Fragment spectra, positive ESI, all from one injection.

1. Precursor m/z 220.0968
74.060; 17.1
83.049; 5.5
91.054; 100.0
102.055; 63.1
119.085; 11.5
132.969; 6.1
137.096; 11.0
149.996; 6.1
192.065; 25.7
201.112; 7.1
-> The ion is C12H14NO3+. RT = 2.4 min.
Assigned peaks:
  74.060 = C3H8NO+
  83.049 = C5H7O+
  91.054 = C7H7+
  102.055 = C4H8NO2+
  119.085 = C9H11+
  137.096 = C9H13O+
  192.065 = C10H10NO3+

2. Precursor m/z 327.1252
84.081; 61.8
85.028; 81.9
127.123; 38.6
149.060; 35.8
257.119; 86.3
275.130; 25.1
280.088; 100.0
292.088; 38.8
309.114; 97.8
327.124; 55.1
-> Precursor ion composition C18H20N2O2P+; no structure assigned. RT = 2.4 min

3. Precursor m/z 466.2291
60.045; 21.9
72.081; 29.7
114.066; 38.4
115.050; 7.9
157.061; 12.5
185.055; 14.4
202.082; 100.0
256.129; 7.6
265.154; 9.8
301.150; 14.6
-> Ion C21H32N5O7+, likely [M+H]+ of C21H31N5O7; structure open. RT = 2.6 min.
Assigned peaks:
  60.045 = C2H6NO+
  72.081 = C4H10N+
  114.066 = C4H8N3O+
  115.050 = C4H7N2O2+
  157.061 = C6H9N2O3+
  185.055 = C7H9N2O4+
  202.082 = C7H12N3O4+
  256.129 = C11H18N3O4+
  265.154 = C14H21N2O3+
  301.150 = C12H21N4O5+
Ranked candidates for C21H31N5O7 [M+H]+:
  CC(C)C(NC(=O)C(CC(N)=O)NC(=O)C(N)CO)C(=O)NC(Cc1ccccc1)C(=O)O (in silico), p=0.22
  not listed, p=0.78

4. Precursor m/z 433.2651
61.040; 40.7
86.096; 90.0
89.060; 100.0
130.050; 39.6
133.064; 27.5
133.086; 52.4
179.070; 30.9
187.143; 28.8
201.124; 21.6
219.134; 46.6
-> Ion C19H37N4O7+, likely [M+H]+ of C19H36N4O7; structure open. Likely class: Polypeptides. RT = 2.6 min.
Assigned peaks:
  86.096 = C5H12N+
  89.060 = C4H9O2+
  130.050 = C5H8NO3+
  133.064 = C9H9O+
  133.086 = C6H13O3+
  179.070 = C10H11O3+
  187.143 = C9H19N2O2+
  201.124 = C9H17N2O3+
  219.134 = C9H19N2O4+

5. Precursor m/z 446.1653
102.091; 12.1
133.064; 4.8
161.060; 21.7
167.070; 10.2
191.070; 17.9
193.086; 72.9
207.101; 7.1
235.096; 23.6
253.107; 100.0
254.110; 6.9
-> The ion is C19H28NO11+. RT = 2.6 min.
Assigned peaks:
  133.064 = C9H9O+
  161.060 = C10H9O2+
  167.070 = C9H11O3+
  191.070 = C11H11O3+
  193.086 = C11H13O3+
  207.101 = C12H15O3+
  235.096 = C13H15O4+
  253.107 = C13H17O5+

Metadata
Organism or sample type: Homo sapiens
Mass spectrometer: Q Exactive
Clinical group: no diabetes, overweight
Material: urine
Method: C18 RP-UHPLC, positive mode, Q Exactive
Dataset: IIN - Seed Urine Data
Keywords: Urine, Diabetes, Human
